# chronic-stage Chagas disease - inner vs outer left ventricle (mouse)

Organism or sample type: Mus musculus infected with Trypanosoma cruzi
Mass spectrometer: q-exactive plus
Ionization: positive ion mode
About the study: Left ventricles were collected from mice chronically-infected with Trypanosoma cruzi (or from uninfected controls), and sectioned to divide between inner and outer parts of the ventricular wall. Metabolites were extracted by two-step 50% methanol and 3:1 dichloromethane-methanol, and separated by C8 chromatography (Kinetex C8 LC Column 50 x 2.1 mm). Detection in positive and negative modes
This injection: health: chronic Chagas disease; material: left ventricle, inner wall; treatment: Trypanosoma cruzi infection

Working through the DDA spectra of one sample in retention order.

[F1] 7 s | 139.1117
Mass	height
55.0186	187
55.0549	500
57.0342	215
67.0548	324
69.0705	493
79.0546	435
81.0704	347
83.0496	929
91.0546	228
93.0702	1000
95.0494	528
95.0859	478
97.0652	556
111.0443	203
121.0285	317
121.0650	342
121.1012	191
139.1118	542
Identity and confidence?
The ion is C9H15O+. Confidence 1.00.
Peak assignments: 139.1118 C9H15O+ (precursor); 121.1012 C9H13+ loss of H2O; 97.0652 C6H9O+ loss of C3H6; 95.0859 C7H11+ loss of C2H4O; 95.0494 C6H7O+ loss of C3H8; 93.0702 C7H9+ loss of C2H6O; 91.0546 C7H7+ loss of C2H8O; 83.0496 C5H7O+ loss of C4H8; 81.0704 C6H9+ loss of C3H6O; 79.0546 C6H7+ loss of C3H8O; 69.0705 C5H9+ loss of C4H6O; 67.0548 C5H7+ loss of C4H8O; 57.0342 C3H5O+ loss of C6H10; 55.0549 C4H7+ loss of C5H8O; 55.0186 C3H3O+ loss of C6H12

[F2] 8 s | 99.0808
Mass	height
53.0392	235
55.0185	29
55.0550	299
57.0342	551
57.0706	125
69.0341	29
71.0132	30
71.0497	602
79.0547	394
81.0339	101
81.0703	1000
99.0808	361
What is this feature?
Ion C6H11O+, likely [M+H]+ of C6H10O; structure open. Class: Organooxygen compounds. Confidence 0.97.
Ranked candidates for C6H10O [M+H]+: hexenal, CCCC=CC=O 32%; Cyclohexanone, O=C1CCCCC1 13%; 4-hexen-3-one, CC=CC(=O)CC 4%; none of these 51%
Peak assignments: 99.0808 C6H11O+ (precursor); 81.0703 C6H9+ loss of H2O; 71.0497 C4H7O+ loss of C2H4; 57.0706 C4H9+ loss of C2H2O; 57.0342 C3H5O+ loss of C3H6; 55.0550 C4H7+ loss of C2H4O; 53.0392 C4H5+ loss of C2H6O

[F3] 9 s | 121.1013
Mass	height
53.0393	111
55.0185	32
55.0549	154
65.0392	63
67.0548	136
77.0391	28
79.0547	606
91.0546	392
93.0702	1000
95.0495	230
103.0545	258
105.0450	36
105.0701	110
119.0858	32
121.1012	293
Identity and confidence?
The ion is C9H13+. Confidence 1.00.
Peak assignments: 121.1012 C9H13+ (precursor); 105.0701 C8H9+ loss of CH4; 93.0702 C7H9+ loss of C2H4; 91.0546 C7H7+ loss of C2H6; 79.0547 C6H7+ loss of C3H6; 67.0548 C5H7+ loss of C4H6; 65.0392 C5H5+ loss of C4H8; 55.0549 C4H7+ loss of C5H6; 53.0393 C4H5+ loss of C5H8

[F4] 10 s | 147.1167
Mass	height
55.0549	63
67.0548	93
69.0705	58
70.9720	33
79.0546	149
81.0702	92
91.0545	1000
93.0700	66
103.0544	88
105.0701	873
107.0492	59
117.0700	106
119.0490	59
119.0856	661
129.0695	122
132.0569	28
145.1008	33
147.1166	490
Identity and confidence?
The ion is C11H15+. Confidence 1.00.
Peak assignments: 147.1166 C11H15+ (precursor); 119.0856 C9H11+ loss of C2H4; 117.0700 C9H9+ loss of C2H6; 105.0701 C8H9+ loss of C3H6; 103.0544 C8H7+ loss of C3H8; 93.0700 C7H9+ loss of C4H6; 91.0545 C7H7+ loss of C4H8; 81.0702 C6H9+ loss of C5H6; 79.0546 C6H7+ loss of C5H8; 69.0705 C5H9+ loss of C6H6; 67.0548 C5H7+ loss of C6H8; 55.0549 C4H7+ loss of C7H8

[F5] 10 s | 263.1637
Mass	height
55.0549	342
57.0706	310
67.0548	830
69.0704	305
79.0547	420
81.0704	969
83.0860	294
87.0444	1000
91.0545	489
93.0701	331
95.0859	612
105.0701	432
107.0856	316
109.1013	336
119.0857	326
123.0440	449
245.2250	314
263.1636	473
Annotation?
The ion is C16H23O3+. Confidence 1.00.
Ranked candidates for C16H24O4 [M+H-H2O]+: CC1CCCC=CC2CC(O)CC2C(O)C=CC(=O)O1 11%; none of these 89%
Peak assignments: 263.1636 C16H23O3+ (precursor); 123.0440 C7H7O2+; 119.0857 C9H11+; 109.1013 C8H13+; 107.0856 C8H11+; 105.0701 C8H9+; 95.0859 C7H11+; 93.0701 C7H9+; 91.0545 C7H7+; 87.0444 C4H7O2+; 83.0860 C6H11+; 81.0704 C6H9+; 79.0547 C6H7+; 69.0704 C5H9+; 67.0548 C5H7+; 57.0706 C4H9+; 55.0549 C4H7+

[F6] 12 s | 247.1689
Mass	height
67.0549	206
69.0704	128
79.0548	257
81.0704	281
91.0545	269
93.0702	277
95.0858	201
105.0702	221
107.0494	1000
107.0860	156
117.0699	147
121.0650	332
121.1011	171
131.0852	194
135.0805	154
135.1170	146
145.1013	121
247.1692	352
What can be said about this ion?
The ion is C16H23O2+. Confidence 0.99.
Peak assignments: 247.1692 C16H23O2+ (precursor); 145.1013 C11H13+; 135.1170 C10H15+; 135.0805 C9H11O+; 131.0852 C10H11+; 121.1011 C9H13+; 121.0650 C8H9O+; 117.0699 C9H9+; 107.0860 C8H11+; 107.0494 C7H7O+; 105.0702 C8H9+; 95.0858 C7H11+; 93.0702 C7H9+; 91.0545 C7H7+; 81.0704 C6H9+; 79.0548 C6H7+; 69.0704 C5H9+; 67.0549 C5H7+

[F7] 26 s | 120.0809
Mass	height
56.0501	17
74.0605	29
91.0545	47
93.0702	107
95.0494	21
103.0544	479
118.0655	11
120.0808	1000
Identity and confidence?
The ion is C8H10N+. Confidence 1.00.
Peak assignments: 120.0808 C8H10N+ (precursor); 103.0544 C8H7+ loss of NH3; 93.0702 C7H9+ loss of HCN; 91.0545 C7H7+ loss of CH3N

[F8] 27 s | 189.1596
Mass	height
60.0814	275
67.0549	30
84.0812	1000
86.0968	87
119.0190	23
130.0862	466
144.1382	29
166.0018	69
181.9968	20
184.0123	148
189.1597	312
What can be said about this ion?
The ion is C9H21N2O2+. Class: Carboxylic acids and derivatives. Confidence 1.00.
Peak assignments: 189.1597 C9H21N2O2+ (precursor); 130.0862 C6H12NO2+ loss of C3H9N; 86.0968 C5H12N+; 84.0812 C5H10N+; 60.0814 C3H10N+

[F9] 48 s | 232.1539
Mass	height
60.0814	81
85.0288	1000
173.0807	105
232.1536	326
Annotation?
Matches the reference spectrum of CAR 4:0: C11H22NO4, ion [M]+. Class: acylcarnitine.
Peak assignments: 232.1536 C11H22NO4+ (precursor); 173.0807 C8H13O4+ loss of C3H9N; 85.0288 C4H5O2+; 60.0814 C3H10N+

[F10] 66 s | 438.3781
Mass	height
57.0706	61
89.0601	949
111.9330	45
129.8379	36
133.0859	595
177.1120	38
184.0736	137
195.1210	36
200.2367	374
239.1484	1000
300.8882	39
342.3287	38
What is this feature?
The ion is C23H52NO6+. Class: Organooxygen compounds. Confidence 0.96.
Peak assignments: 239.1484 C10H23O6+; 200.2367 C13H30N+; 57.0706 C4H9+

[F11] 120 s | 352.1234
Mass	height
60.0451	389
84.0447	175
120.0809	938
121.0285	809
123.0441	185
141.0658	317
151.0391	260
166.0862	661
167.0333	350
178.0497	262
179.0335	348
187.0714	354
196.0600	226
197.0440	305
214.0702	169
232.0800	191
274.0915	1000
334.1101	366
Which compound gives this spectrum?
Ion C13H22NO10+, likely [M+H]+ of C13H21NO10; structure open. Confidence 0.91.
Ranked candidates for C13H21NO10 [M+H]+: N-Acetyl-9-O-acetylneuraminic acid, CC(=O)NC1C(O)CC(O)(C(=O)O)OC1C(O)C(O)COC(C)=O 28%; CC(=O)NC1C(OC(C)=O)CC(O)(C(=O)O)OC1C(O)C(O)CO 12%; 7-O-Acetyl-N-acetylneuraminic acid, CC(=O)NC1C(O)CC(O)(C(=O)O)OC1C(OC(C)=O)C(O)CO 7%; CC(=O)NC1C(O)CC(OC(C)=O)(C(=O)O)OC1C(O)C(O)CO 4%; CC(=O)N(C(C)=O)C1C(O)CC(O)(C(=O)O)OC1C(O)C(O)CO 3%; none of these 46%
Peak assignments: 274.0915 C11H16NO7+ loss of C2H6O3; 179.0335 C9H7O4+; 178.0497 C9H8NO3+; 167.0333 C8H7O4+; 166.0862 C9H12NO2+; 151.0391 C8H7O3+; 123.0441 C7H7O2+; 121.0285 C7H5O2+; 120.0809 C8H10N+; 84.0447 C4H6NO+; 60.0451 C2H6NO+

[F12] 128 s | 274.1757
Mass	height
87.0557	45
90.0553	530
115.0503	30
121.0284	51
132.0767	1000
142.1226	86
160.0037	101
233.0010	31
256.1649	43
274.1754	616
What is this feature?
Formula C12H23N3O4 ([M+H]+), rings plus double bonds: 3. No structure assigned.
Peak assignments: 274.1754 C12H24N3O4+ (precursor); 256.1649 C12H22N3O3+ loss of H2O; 142.1226 C8H16NO+; 132.0767 C4H10N3O2+; 121.0284 C7H5O2+; 90.0553 C3H8NO2+; 87.0557 C3H7N2O+
